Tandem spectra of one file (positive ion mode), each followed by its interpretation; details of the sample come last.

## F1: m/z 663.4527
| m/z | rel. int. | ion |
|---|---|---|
| 311.2920 | 9 |  |
| 383.1380 | 8 |  |
| 439.2057 | 26 | C26H32O4P+ |
| 440.2019 | 6 |  |
| 441.2650 | 7 |  |
| 495.2666 | 100 | C30H40O4P+ |
| 496.2707 | 39 |  |
| 497.2699 | 9 |  |
| 524.5034 | 33 |  |
| 525.5063 | 14 |  |
| 551.3292 | 86 | C34H48O4P+ |
| 552.3307 | 40 |  |
| 553.3434 | 8 |  |
| 607.3951 | 52 |  |
| 608.3929 | 23 |  |
| 660.4783 | 10 |  |
| 661.4417 | 5 |  |
| 663.4594 | 12 | C42H64O4P+ precursor |
Which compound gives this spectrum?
[M+H]+ of Tris(2,4-di-tert-butylphenyl)phosphate (C42H63O4P); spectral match. O(c1ccc(C(C)(C)C)cc1C(C)(C)C)P(=O)(Oc1ccc(C(C)(C)C)cc1C(C)(C)C)Oc1ccc(C(C)(C)C)cc1C(C)(C)C. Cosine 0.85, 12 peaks. Elutes at 7.6 min.

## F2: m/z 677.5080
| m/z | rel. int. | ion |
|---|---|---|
| 147.1184 | 2 |  |
| 161.1339 | 1 |  |
| 245.1528 | 1 |  |
| 305.2455 | 1 | C18H34NaO2+ |
| 337.2534 | 2 | C24H33O+ |
| 348.2499 | 2 |  |
| 355.2632 | 5 | C24H35O2+ |
| 357.2777 | 2 | C22H38NaO2+ |
| 417.2744 | 2 | C22H38N2NaO4+ |
| 435.2830 | 14 | C22H40N2NaO5+ |
| 436.2862 | 2 |  |
| 572.4663 | 2 | C34H63NNaO4+ |
| 590.4777 | 7 |  |
| 591.4839 | 4 |  |
| 659.5035 | 4 |  |
| 660.4966 | 2 |  |
| 675.4926 | 7 |  |
| 677.5076 | 100 | C37H70N2NaO7+ precursor |
Which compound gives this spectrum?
Ion C37H70N2NaO7+, likely [M+Na]+ of C37H70N2O7; structure open. Confidence 0.94. Elutes at 9.2 min.
Structure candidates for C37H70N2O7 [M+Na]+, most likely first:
- 0.48 CC(C)CCCCCCCCCCCC(=O)OC(CCCCCCCCCCCC(C)C)CC(=O)NCC(=O)NC(CO)C(=O)O
- 0.11 NAGlySer 15:0/17:0, CCCCCCCCCCCCCCC(=O)OC(CCCCCCCC)CCCCCCCC(=O)NCC(=O)NC(CO)C(=O)O
- 0.06 CCCC(C)CCCCCCCCCC(CC(=O)NCC(=O)NC(CO)C(=O)O)OC(=O)CCCCCCCCCCCC(C)C
- 0.35 something else

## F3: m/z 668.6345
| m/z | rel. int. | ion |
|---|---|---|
| 95.0865 | 2 | C7H11+ |
| 107.0872 | 2 |  |
| 121.1008 | 4 | C9H13+ |
| 145.1014 | 2 | C11H13+ |
| 264.2750 | 3 |  |
| 282.2798 | 30 | C18H36NO+ |
| 283.2838 | 4 |  |
| 311.2917 | 4 |  |
| 341.0167 | 2 |  |
| 355.2678 | 2 |  |
| 414.2986 | 3 |  |
| 495.4918 | 3 | C36H63+ |
| 497.2621 | 2 |  |
| 621.6085 | 2 |  |
| 650.6226 | 3 | C45H80NO+ |
| 651.6061 | 4 |  |
| 666.6480 | 2 |  |
| 668.6350 | 100 | C45H82NO2+ precursor |
Identity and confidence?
The ion is C45H82NO2+. Confidence 0.92. Elutes at 8.8 min.

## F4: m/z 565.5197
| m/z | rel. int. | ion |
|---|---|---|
| 83.0860 | 11 | C6H11+ |
| 95.0860 | 17 | C7H11+ |
| 97.1016 | 17 | C7H13+ |
| 109.1018 | 18 | C8H13+ |
| 121.1014 | 23 | C9H13+ |
| 125.0960 | 11 | C8H13O+ |
| 135.1169 | 34 | C10H15+ |
| 139.1123 | 15 | C9H15O+ |
| 149.1329 | 24 | C11H17+ |
| 153.1278 | 14 | C10H17O+ |
| 163.1487 | 18 | C12H19+ |
| 167.1429 | 11 | C11H19O+ |
| 177.1637 | 14 | C13H21+ |
| 247.2424 | 52 | C18H31+ |
| 248.2459 | 11 |  |
| 265.2527 | 100 | C18H33O+ |
| 266.2563 | 19 |  |
| 529.4971 | 12 |  |
What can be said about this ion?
The ion is C36H69O4+. Confidence 1.00. Elutes at 7.1 min.

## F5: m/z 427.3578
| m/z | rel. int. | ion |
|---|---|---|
| 109.1015 | 3 |  |
| 137.0964 | 5 | C9H13O+ |
| 149.0956 | 10 | C10H13O+ |
| 163.1120 | 10 | C11H15O+ |
| 165.0914 | 100 | C10H13O2+ |
| 166.0949 | 11 |  |
| 175.1109 | 5 |  |
| 177.0918 | 14 | C11H13O2+ |
| 187.1120 | 3 |  |
| 189.0909 | 4 | C12H13O2+ |
| 189.1269 | 4 |  |
| 191.1067 | 14 | C12H15O2+ |
| 201.1291 | 4 |  |
| 203.1082 | 9 |  |
| 205.1220 | 13 | C13H17O2+ |
| 219.1385 | 4 |  |
| 231.1380 | 3 |  |
| 427.3572 | 4 | C29H47O2+ precursor |
What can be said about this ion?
The ion is C29H47O2+. Confidence 0.94. Elutes at 6.8 min.
Structure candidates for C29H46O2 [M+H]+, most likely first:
- 0.48 CC(C)=CCCC(C)=CCCC(C)CCCC1(C)CCc2c(C)c(O)c(C)c(C)c2O1
- 0.52 something else

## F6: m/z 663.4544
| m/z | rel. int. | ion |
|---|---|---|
| 136.0625 | 2 |  |
| 311.2971 | 5 |  |
| 355.2560 | 7 |  |
| 383.1406 | 10 | C22H24O4P+ |
| 439.2049 | 30 | C26H32O4P+ |
| 440.2086 | 10 |  |
| 495.2673 | 100 | C30H40O4P+ |
| 496.2690 | 26 |  |
| 497.2729 | 6 |  |
| 524.5007 | 2 |  |
| 551.3287 | 64 | C34H48O4P+ |
| 552.3314 | 24 |  |
| 553.3344 | 6 |  |
| 607.3911 | 32 | C38H56O4P+ |
| 608.3945 | 13 |  |
| 609.3959 | 4 |  |
| 661.4971 | 2 |  |
| 663.4554 | 14 | C42H64O4P+ precursor |
Annotation?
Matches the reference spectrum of Tris(2,4-di-tert-butylphenyl)phosphate. Formula C42H63O4P, ion [M+H]+, structure CC(C)(C)c1ccc(OP(=O)(Oc2ccc(C(C)(C)C)cc2C(C)(C)C)Oc2ccc(C(C)(C)C)cc2C(C)(C)C)c(C(C)(C)C)c1. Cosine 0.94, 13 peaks. Elutes at 7.8 min.

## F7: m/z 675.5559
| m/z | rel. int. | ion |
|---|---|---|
| 135.1169 | 6 | C10H15+ |
| 149.1326 | 6 | C11H17+ |
| 161.1328 | 5 | C12H17+ |
| 163.1482 | 5 | C12H19+ |
| 195.1381 | 4 |  |
| 215.1801 | 6 | C16H23+ |
| 221.1542 | 5 | C14H21O2+ |
| 247.1693 | 6 | C16H23O2+ |
| 247.2426 | 5 | C18H31+ |
| 261.1854 | 6 | C17H25O2+ |
| 265.2533 | 8 | C18H33O+ |
| 275.2015 | 6 | C18H27O2+ |
| 283.2635 | 8 | C18H35O2+ |
| 311.2734 | 7 | C23H35+ |
| 321.2579 | 5 | C24H33+ |
| 339.2689 | 12 | C24H35O+ |
| 357.2793 | 100 | C24H37O2+ |
| 358.2825 | 29 |  |
Identity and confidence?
The ion is C42H75O6+. Confidence 0.90. Elutes at 8.6 min.

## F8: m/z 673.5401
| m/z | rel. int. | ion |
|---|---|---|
| 125.0967 | 3 |  |
| 145.1014 | 4 | C11H13+ |
| 149.1322 | 5 |  |
| 161.1331 | 3 | C12H17+ |
| 199.1492 | 3 | C15H19+ |
| 215.1791 | 6 | C16H23+ |
| 227.1433 | 7 | C16H19O+ |
| 245.1540 | 14 | C16H21O2+ |
| 265.2543 | 3 |  |
| 309.2583 | 43 | C23H33+ |
| 310.2619 | 10 |  |
| 319.2428 | 4 | C24H31+ |
| 337.2530 | 32 | C24H33O+ |
| 338.2557 | 8 |  |
| 355.2638 | 100 | C24H35O2+ |
| 356.2670 | 26 |  |
| 357.2768 | 11 |  |
| 373.2732 | 8 | C24H37O3+ |
Identity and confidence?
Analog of *OC1CCC2(C)C(C1)CC(O)C1C2CC(O)C2(C)C(C(C)CCC(=O)O)CCC12 with * = one 12:1 acyl chain; mass difference +84.0939, +C6H12. Likely C42H72O6, observed as [M+H]+. Probably C6H12 more (longer chain); the site is not known. The scaffold is a hypothesis. Elutes at 8.3 min.

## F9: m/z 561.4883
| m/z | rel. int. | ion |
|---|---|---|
| 81.0708 | 41 | C6H9+ |
| 83.0862 | 52 | C6H11+ |
| 95.0855 | 91 | C7H11+ |
| 97.1015 | 55 | C7H13+ |
| 109.1015 | 49 | C8H13+ |
| 111.1179 | 42 | C8H15+ |
| 123.1171 | 53 | C9H15+ |
| 133.1013 | 84 | C10H13+ |
| 147.1177 | 56 | C11H15+ |
| 149.1327 | 54 | C11H17+ |
| 161.1329 | 41 | C12H17+ |
| 163.1483 | 36 | C12H19+ |
| 175.1461 | 37 |  |
| 179.1413 | 38 |  |
| 245.2271 | 84 | C18H29+ |
| 263.2373 | 100 | C18H31O+ |
| 559.3940 | 58 |  |
| 561.4868 | 82 | C36H65O4+ precursor |
Identity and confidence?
The ion is C36H65O4+. Class: Fatty Acyls. Confidence 1.00. Elutes at 6.6 min.

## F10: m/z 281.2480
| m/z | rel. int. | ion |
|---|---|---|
| 67.0549 | 22 | C5H7+ |
| 69.0711 | 12 |  |
| 71.0862 | 24 | C5H11+ |
| 79.0553 | 42 | C6H7+ |
| 81.0705 | 100 | C6H9+ |
| 83.0854 | 19 | C6H11+ |
| 91.0549 | 23 | C7H7+ |
| 93.0701 | 21 | C7H9+ |
| 95.0861 | 77 | C7H11+ |
| 105.0701 | 28 | C8H9+ |
| 107.0859 | 39 | C8H11+ |
| 109.1016 | 44 | C8H13+ |
| 119.0859 | 18 | C9H11+ |
| 121.1015 | 16 | C9H13+ |
| 123.1175 | 31 | C9H15+ |
| 133.1017 | 30 | C10H13+ |
| 141.1275 | 27 | C9H17O+ |
| 147.1173 | 15 | C11H15+ |
Best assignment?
The ion is C18H33O2+. Class: Fatty Acyls. Confidence 1.00. Elutes at 5.8 min.

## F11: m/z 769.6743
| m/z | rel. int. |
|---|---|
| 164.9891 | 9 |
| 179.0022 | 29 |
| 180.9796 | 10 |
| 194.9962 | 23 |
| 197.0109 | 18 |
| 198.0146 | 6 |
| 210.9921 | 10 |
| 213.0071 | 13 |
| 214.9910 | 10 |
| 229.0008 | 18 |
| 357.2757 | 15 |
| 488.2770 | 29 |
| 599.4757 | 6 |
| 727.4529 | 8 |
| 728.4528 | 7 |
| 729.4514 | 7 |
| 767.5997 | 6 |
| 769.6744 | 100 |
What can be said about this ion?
Unknown. Elutes at 8.3 min.

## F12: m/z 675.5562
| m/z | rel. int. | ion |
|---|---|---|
| 135.1171 | 6 | C10H15+ |
| 147.1173 | 4 | C11H15+ |
| 149.1326 | 5 | C11H17+ |
| 161.1327 | 4 | C12H17+ |
| 163.1482 | 5 | C12H19+ |
| 195.1386 | 4 | C12H19O2+ |
| 215.1797 | 7 | C16H23+ |
| 221.1541 | 5 | C14H21O2+ |
| 247.1695 | 7 | C16H23O2+ |
| 261.1853 | 8 | C17H25O2+ |
| 265.2533 | 7 | C18H33O+ |
| 275.2011 | 6 | C18H27O2+ |
| 283.2629 | 7 | C18H35O2+ |
| 311.2747 | 6 | C23H35+ |
| 321.2589 | 6 | C24H33+ |
| 339.2689 | 14 | C24H35O+ |
| 357.2792 | 100 | C24H37O2+ |
| 358.2826 | 28 |  |
What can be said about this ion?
The ion is C42H75O6+. Confidence 0.90. Elutes at 8.6 min.

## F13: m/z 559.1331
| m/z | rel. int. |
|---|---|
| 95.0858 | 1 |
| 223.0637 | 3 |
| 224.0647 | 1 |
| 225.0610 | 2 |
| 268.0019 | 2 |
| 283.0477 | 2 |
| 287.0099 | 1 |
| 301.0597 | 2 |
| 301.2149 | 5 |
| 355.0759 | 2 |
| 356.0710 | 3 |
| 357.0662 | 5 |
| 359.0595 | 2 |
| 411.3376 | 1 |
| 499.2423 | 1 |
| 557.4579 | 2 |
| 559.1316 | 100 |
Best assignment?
Not annotated. Elutes at 7.0 min.

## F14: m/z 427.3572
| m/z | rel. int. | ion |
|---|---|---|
| 95.0850 | 5 | C7H11+ |
| 97.1014 | 5 | C7H13+ |
| 109.1023 | 5 | C8H13+ |
| 135.0808 | 5 | C9H11O+ |
| 137.0956 | 5 | C9H13O+ |
| 149.0963 | 14 | C10H13O+ |
| 151.0740 | 6 |  |
| 163.1116 | 8 | C11H15O+ |
| 163.1464 | 5 |  |
| 165.0916 | 100 | C10H13O2+ |
| 166.0950 | 9 |  |
| 177.0914 | 15 | C11H13O2+ |
| 191.1072 | 12 | C12H15O2+ |
| 203.1088 | 7 |  |
| 203.1425 | 5 | C14H19O+ |
| 205.1231 | 18 | C13H17O2+ |
| 206.1271 | 6 |  |
| 219.1395 | 7 |  |
What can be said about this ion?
The ion is C29H47O2+. Confidence 0.94. Elutes at 6.8 min.
Structure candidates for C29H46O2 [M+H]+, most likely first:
- 0.48 CC(C)=CCCC(C)=CCCC(C)CCCC1(C)CCc2c(C)c(O)c(C)c(C)c2O1
- 0.52 something else

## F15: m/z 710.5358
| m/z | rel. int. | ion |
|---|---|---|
| 145.1014 | 20 | C11H13+ |
| 149.1329 | 12 | C11H17+ |
| 163.1483 | 7 | C12H19+ |
| 199.1484 | 9 | C15H19+ |
| 215.1797 | 11 | C16H23+ |
| 227.1437 | 14 | C16H19O+ |
| 245.1546 | 21 | C16H21O2+ |
| 309.2582 | 100 | C23H33+ |
| 310.2616 | 28 |  |
| 319.2429 | 12 | C24H31+ |
| 337.2530 | 62 | C24H33O+ |
| 338.2571 | 13 |  |
| 355.2633 | 94 | C24H35O2+ |
| 356.2666 | 29 |  |
| 412.2844 | 24 | C26H38NO3+ |
| 413.2890 | 8 |  |
| 430.2956 | 53 | C26H40NO4+ |
| 431.2982 | 19 |  |
What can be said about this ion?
Ion C44H72NO6+, likely [M+H]+ of C44H71NO6; structure open. Confidence 0.96. Elutes at 8.6 min.
Structure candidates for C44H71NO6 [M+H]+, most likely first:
- 0.21 CCCCCC=CCC=CCCCCCCCC(=O)OC1CCC2(C)C(CCC3C2CC(=O)C2(C)C(C(C)CCC(=O)NCC(=O)O)CCC32)C1 (in silico)
- 0.79 something else

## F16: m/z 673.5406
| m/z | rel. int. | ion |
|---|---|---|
| 125.0966 | 4 |  |
| 145.1013 | 7 | C11H13+ |
| 147.1172 | 4 | C11H15+ |
| 149.1325 | 5 | C11H17+ |
| 199.1484 | 4 |  |
| 215.1798 | 6 | C16H23+ |
| 227.1437 | 8 | C16H19O+ |
| 245.1540 | 16 | C16H21O2+ |
| 265.2536 | 4 |  |
| 309.2585 | 47 | C23H33+ |
| 310.2614 | 12 |  |
| 319.2422 | 6 | C24H31+ |
| 337.2531 | 34 | C24H33O+ |
| 338.2567 | 9 |  |
| 355.2636 | 100 | C24H35O2+ |
| 356.2667 | 29 |  |
| 357.2740 | 6 |  |
| 373.2739 | 7 | C24H37O3+ |
Best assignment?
Ion C42H73O6+, likely [M+H]+ of C42H72O6; structure open. Confidence 0.96. Elutes at 8.3 min.
Structure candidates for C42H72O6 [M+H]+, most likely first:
- 0.09 CCCCCCC(O)CCCCCCCCCCC(=O)OC1CCC2(C)C(CCC3C2CC(=O)C2(C)C(C(C)CCC(=O)O)CCC32)C1 (in silico)
- 0.07 CCCCCCCCC=CCCCCCCCC(=O)OC1CCC2(C)C(C1)CC(O)C1C2CC(O)C2(C)C(C(C)CCC(=O)O)CCC12
- 0.84 something else

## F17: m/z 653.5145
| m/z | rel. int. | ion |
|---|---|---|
| 125.0971 | 6 | C8H13O+ |
| 145.1013 | 23 | C11H13+ |
| 149.1330 | 10 | C11H17+ |
| 159.1167 | 7 | C12H15+ |
| 161.1327 | 7 | C12H17+ |
| 199.1488 | 7 | C15H19+ |
| 215.1804 | 8 | C16H23+ |
| 227.1428 | 14 | C16H19O+ |
| 245.1526 | 15 |  |
| 309.2581 | 71 | C23H33+ |
| 310.2625 | 16 |  |
| 319.2429 | 12 | C24H31+ |
| 337.2527 | 47 | C24H33O+ |
| 338.2588 | 7 |  |
| 355.2643 | 100 | C24H35O2+ |
| 356.2680 | 21 |  |
| 357.2758 | 9 |  |
| 651.5560 | 7 |  |
What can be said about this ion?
Ion C42H69O5+, likely [M+H]+ of C42H68O5; structure open. Confidence 0.90. Elutes at 9.2 min.
Structure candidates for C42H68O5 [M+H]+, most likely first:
- 0.21 CCCCCC=CCC=CCCCCCCCC(=O)OC1CCC2(C)C(CCC3C2CC(=O)C2(C)C(C(C)CCC(=O)O)CCC32)C1 (in silico)
- 0.79 something else

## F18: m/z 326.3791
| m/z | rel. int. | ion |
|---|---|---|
| 95.0858 | 1 |  |
| 107.0853 | 1 |  |
| 186.2221 | 26 | C12H28N+ |
| 187.2248 | 2 |  |
| 191.1783 | 1 |  |
| 230.8718 | 2 |  |
| 233.9005 | 2 |  |
| 326.3794 | 100 | C22H48N+ precursor |
What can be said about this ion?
Didecyl-dimethylammonium, CCCCCCCCCC[N+](C)(C)CCCCCCCCCC or a close isomer (C22H48N, [M]+). Confidence 0.93. Elutes at 6.2 min.
Structure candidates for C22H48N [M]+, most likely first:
- 0.93 Didecyl-dimethylammonium, CCCCCCCCCC[N+](C)(C)CCCCCCCCCC
- 0.07 something else

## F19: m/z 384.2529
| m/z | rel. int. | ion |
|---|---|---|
| 117.9600 | 6 |  |
| 131.0500 | 14 | C9H7O+ |
| 132.0543 | 6 |  |
| 135.0442 | 100 | C8H7O2+ |
| 136.0516 | 6 |  |
| 145.0655 | 3 |  |
| 149.0596 | 4 |  |
| 157.0660 | 5 | C11H9O+ |
| 161.0612 | 14 |  |
| 172.0802 | 4 |  |
| 175.0770 | 3 |  |
| 187.0753 | 4 |  |
| 191.8922 | 4 |  |
| 324.3281 | 5 |  |
| 341.1804 | 4 |  |
| 384.2541 | 20 | C24H34NO3+ precursor |
What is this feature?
The ion is C24H34NO3+. Class: Benzodioxoles. Confidence 1.00. Elutes at 6.0 min.

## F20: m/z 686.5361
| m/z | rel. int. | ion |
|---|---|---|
| 145.1018 | 20 | C11H13+ |
| 149.1329 | 14 | C11H17+ |
| 199.1489 | 14 | C15H19+ |
| 201.1638 | 9 | C15H21+ |
| 213.1647 | 10 | C16H21+ |
| 215.1794 | 15 | C16H23+ |
| 227.1432 | 11 | C16H19O+ |
| 245.1542 | 19 | C16H21O2+ |
| 309.2582 | 100 | C23H33+ |
| 310.2623 | 30 |  |
| 319.2432 | 13 | C24H31+ |
| 337.2533 | 55 | C24H33O+ |
| 338.2570 | 17 |  |
| 355.2633 | 92 | C24H35O2+ |
| 356.2670 | 26 |  |
| 412.2854 | 16 | C26H38NO3+ |
| 430.2953 | 44 | C26H40NO4+ |
| 431.3004 | 15 |  |
What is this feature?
Ion C42H72NO6+, likely [M+H]+ of C42H71NO6; structure open. Class: Steroids and steroid derivatives. Confidence 0.97. Elutes at 9.1 min.
Structure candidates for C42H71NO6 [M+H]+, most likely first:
- 0.18 CCCCCCCCCCCCCCCC(=O)OC1CCC2(C)C(CCC3C2CC(=O)C2(C)C(C(C)CCC(=O)NCC(=O)O)CCC32)C1 (in silico)
- 0.82 something else

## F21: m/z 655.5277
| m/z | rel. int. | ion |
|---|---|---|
| 106.0502 | 31 | C3H8NO3+ |
| 135.1186 | 17 |  |
| 145.0614 | 63 | C5H9N2O3+ |
| 149.1325 | 17 | C11H17+ |
| 163.0713 | 24 | C5H11N2O4+ |
| 233.2278 | 42 | C17H29+ |
| 251.2377 | 69 | C17H31O+ |
| 280.2651 | 87 | C18H34NO+ |
| 298.2743 | 16 | C18H36NO2+ |
| 308.2593 | 100 | C19H34NO2+ |
| 309.2582 | 68 | C23H33+ |
| 326.2668 | 42 |  |
| 337.2552 | 22 |  |
| 355.2620 | 57 |  |
| 356.2683 | 16 |  |
| 357.2785 | 16 | C24H37O2+ |
| 395.2911 | 50 | C22H39N2O4+ |
| 413.3015 | 46 | C22H41N2O5+ |
What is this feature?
Ion C37H71N2O7+, likely [M+H]+ of C37H70N2O7; structure open. Confidence 0.97. Elutes at 9.2 min.
Structure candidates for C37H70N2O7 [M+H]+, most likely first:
- 0.49 CC(C)CCCCCCCCCCCC(=O)OC(CCCCCCCCCCCC(C)C)CC(=O)NCC(=O)NC(CO)C(=O)O
- 0.05 NAGlySer 15:0/17:0, CCCCCCCCCCCCCCC(=O)OC(CCCCCCCC)CCCCCCCC(=O)NCC(=O)NC(CO)C(=O)O
- 0.46 something else

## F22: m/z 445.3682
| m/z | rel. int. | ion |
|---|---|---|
| 83.0850 | 4 | C6H11+ |
| 137.0963 | 7 | C9H13O+ |
| 149.0946 | 13 |  |
| 163.1133 | 10 |  |
| 165.0912 | 100 | C10H13O2+ |
| 166.0937 | 15 |  |
| 175.1116 | 7 | C12H15O+ |
| 177.0912 | 12 | C11H13O2+ |
| 189.0914 | 6 | C12H13O2+ |
| 189.1289 | 4 |  |
| 190.0947 | 5 |  |
| 191.1080 | 11 | C12H15O2+ |
| 203.1078 | 19 | C13H15O2+ |
| 205.1234 | 31 | C13H17O2+ |
| 219.1366 | 9 |  |
| 231.1403 | 6 |  |
| 233.1497 | 5 |  |
| 427.3582 | 6 | C29H47O2+ |
Annotation?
The ion is C29H49O3+. Class: Prenol lipids. Confidence 1.00. Elutes at 6.8 min.
Structure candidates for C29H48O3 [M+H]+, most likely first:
- 0.07 Cc1c(C)c2c(c(C)c1O)CC(=O)C(C)(CCCC(C)CCCC(C)CCCC(C)C)O2
- 0.05 Cc1c(C)c2c(c(C)c1O)CCC(C)(CCCC(C)CCCC(C)CCCC(C)C=O)O2 (in silico)
- 0.88 something else

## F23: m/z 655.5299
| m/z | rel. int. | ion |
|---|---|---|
| 145.1019 | 19 | C11H13+ |
| 147.1176 | 7 | C11H15+ |
| 149.1324 | 15 | C11H17+ |
| 159.1172 | 7 | C12H15+ |
| 163.1489 | 8 | C12H19+ |
| 201.1640 | 9 | C15H21+ |
| 213.1638 | 10 | C16H21+ |
| 215.1794 | 12 | C16H23+ |
| 227.1408 | 11 |  |
| 245.1543 | 16 | C16H21O2+ |
| 309.2582 | 65 | C23H33+ |
| 310.2628 | 15 |  |
| 319.2404 | 12 |  |
| 337.2523 | 36 | C24H33O+ |
| 338.2567 | 9 |  |
| 355.2632 | 100 | C24H35O2+ |
| 356.2663 | 25 |  |
| 357.2741 | 15 |  |
What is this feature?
Ion C42H71O5+, likely [M+H]+ of C42H70O5; structure open. Confidence 0.95. Elutes at 8.3 min.
Structure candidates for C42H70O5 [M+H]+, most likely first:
- 0.19 12-keto lithocholic acid-oleic acid, CCCCCCCCC=CCCCCCCCC(=O)OC1CCC2(C)C(CCC3C2CC(=O)C2(C)C(C(C)CCC(=O)O)CCC32)C1 (in silico)
- 0.81 something else

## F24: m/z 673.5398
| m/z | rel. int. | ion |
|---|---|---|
| 125.0972 | 7 | C8H13O+ |
| 161.1313 | 7 |  |
| 175.1496 | 7 |  |
| 215.1799 | 7 | C16H23+ |
| 245.1557 | 8 |  |
| 261.1839 | 6 |  |
| 309.2589 | 39 | C23H33+ |
| 310.2621 | 12 |  |
| 319.2428 | 8 | C24H31+ |
| 337.2520 | 23 |  |
| 338.2576 | 13 |  |
| 339.2644 | 7 |  |
| 355.2646 | 100 | C24H35O2+ |
| 356.2668 | 27 |  |
| 357.2789 | 43 | C24H37O2+ |
| 358.2806 | 13 |  |
| 373.2737 | 11 | C24H37O3+ |
| 671.4864 | 7 |  |
Annotation?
Ion C42H73O6+, likely [M+H]+ of C42H72O6; structure open. Class: Steroids and steroid derivatives. Confidence 0.92. Elutes at 8.2 min.
Structure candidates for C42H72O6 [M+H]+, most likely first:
- 0.09 CCCCCCC(O)CCCCCCCCCCC(=O)OC1CCC2(C)C(CCC3C2CC(=O)C2(C)C(C(C)CCC(=O)O)CCC32)C1 (in silico)
- 0.07 CCCCCCCCC=CCCCCCCCC(=O)OC1CCC2(C)C(C1)CC(O)C1C2CC(O)C2(C)C(C(C)CCC(=O)O)CCC12
- 0.84 something else

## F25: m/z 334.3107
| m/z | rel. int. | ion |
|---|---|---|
| 67.0544 | 5 | C5H7+ |
| 79.0540 | 3 | C6H7+ |
| 81.0337 | 3 | C5H5O+ |
| 81.0695 | 7 | C6H9+ |
| 93.0704 | 3 | C7H9+ |
| 95.0864 | 10 | C7H11+ |
| 97.1012 | 3 | C7H13+ |
| 98.0605 | 4 | C5H8NO+ |
| 107.0871 | 4 |  |
| 109.1018 | 6 | C8H13+ |
| 121.1005 | 5 | C9H13+ |
| 123.1166 | 3 | C9H15+ |
| 128.1078 | 3 | C7H14NO+ |
| 135.1151 | 3 |  |
| 154.1233 | 6 | C9H16NO+ |
| 166.1225 | 5 | C10H16NO+ |
| 167.1276 | 3 |  |
| 334.3107 | 100 | C22H40NO+ precursor |
What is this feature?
The ion is C22H40NO+. Confidence 1.00. Elutes at 7.1 min.

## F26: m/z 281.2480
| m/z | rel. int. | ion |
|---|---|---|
| 69.0704 | 26 | C5H9+ |
| 81.0705 | 69 | C6H9+ |
| 83.0864 | 55 | C6H11+ |
| 91.0546 | 35 | C7H7+ |
| 93.0701 | 46 | C7H9+ |
| 95.0862 | 100 | C7H11+ |
| 97.1013 | 44 | C7H13+ |
| 105.0705 | 40 | C8H9+ |
| 107.0862 | 41 | C8H11+ |
| 109.1017 | 89 | C8H13+ |
| 119.0856 | 63 | C9H11+ |
| 121.1014 | 52 | C9H13+ |
| 123.1179 | 32 | C9H15+ |
| 133.1016 | 68 | C10H13+ |
| 135.1169 | 27 | C10H15+ |
| 147.1165 | 62 | C11H15+ |
| 161.1323 | 46 |  |
| 175.1473 | 24 |  |
What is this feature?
The ion is C18H33O2+. Confidence 1.00. Elutes at 6.6 min.

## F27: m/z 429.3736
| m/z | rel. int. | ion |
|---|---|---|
| 95.0857 | 7 | C7H11+ |
| 135.0803 | 8 | C9H11O+ |
| 135.1163 | 6 | C10H15+ |
| 137.0965 | 6 | C9H13O+ |
| 149.0951 | 13 |  |
| 151.0759 | 8 | C9H11O2+ |
| 163.1113 | 14 | C11H15O+ |
| 165.0912 | 100 | C10H13O2+ |
| 166.0930 | 5 |  |
| 167.0711 | 12 |  |
| 173.1335 | 6 | C13H17+ |
| 175.1121 | 6 | C12H15O+ |
| 177.0910 | 13 | C11H13O2+ |
| 187.1095 | 6 |  |
| 191.1079 | 13 | C12H15O2+ |
| 205.1216 | 16 |  |
| 219.1396 | 11 |  |
| 429.3745 | 9 | C29H49O2+ precursor |
Annotation?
The ion is C29H49O2+. Confidence 0.98. Elutes at 8.8 min.
Structure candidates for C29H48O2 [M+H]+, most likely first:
- 0.26 Cc1c(C)c2c(c(C)c1O)CCC(C)(C=CCC(C)CCCC(C)CCCC(C)C)O2
- 0.74 something else

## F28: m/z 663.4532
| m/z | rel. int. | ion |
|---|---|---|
| 136.0629 | 4 |  |
| 355.2638 | 3 |  |
| 357.2708 | 2 |  |
| 363.1777 | 2 |  |
| 383.1414 | 8 | C22H24O4P+ |
| 439.2063 | 35 |  |
| 440.2074 | 7 |  |
| 495.2661 | 100 | C30H40O4P+ |
| 496.2700 | 41 |  |
| 497.2719 | 5 |  |
| 551.3285 | 70 | C34H48O4P+ |
| 552.3300 | 23 |  |
| 553.3360 | 8 |  |
| 607.3907 | 36 | C38H56O4P+ |
| 608.3950 | 14 |  |
| 609.3945 | 5 |  |
| 661.4603 | 3 |  |
| 663.4534 | 15 | C42H64O4P+ precursor |
Best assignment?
C42H63O4P, seen as [M+H]+. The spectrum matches Tris(2,4-di-tert-butylphenyl)phosphate, CC(C)(C)c1ccc(OP(=O)(Oc2ccc(C(C)(C)C)cc2C(C)(C)C)Oc2ccc(C(C)(C)C)cc2C(C)(C)C)c(C(C)(C)C)c1 (MSI level 2). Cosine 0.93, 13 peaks. Elutes at 7.8 min.

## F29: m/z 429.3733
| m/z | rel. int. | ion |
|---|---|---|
| 137.0962 | 5 | C9H13O+ |
| 149.0963 | 13 | C10H13O+ |
| 151.0752 | 5 | C9H11O2+ |
| 159.1175 | 4 |  |
| 163.1116 | 15 | C11H15O+ |
| 165.0912 | 100 | C10H13O2+ |
| 166.0951 | 12 |  |
| 167.0706 | 10 |  |
| 175.1118 | 7 | C12H15O+ |
| 177.0913 | 18 | C11H13O2+ |
| 177.1277 | 4 |  |
| 187.1121 | 3 |  |
| 191.1073 | 13 | C12H15O2+ |
| 205.1228 | 19 | C13H17O2+ |
| 219.1391 | 8 | C14H19O2+ |
| 233.1554 | 4 |  |
| 247.1704 | 4 |  |
| 429.3717 | 12 | C29H49O2+ precursor |
What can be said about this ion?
The ion is C29H49O2+. Confidence 0.96. Elutes at 8.9 min.
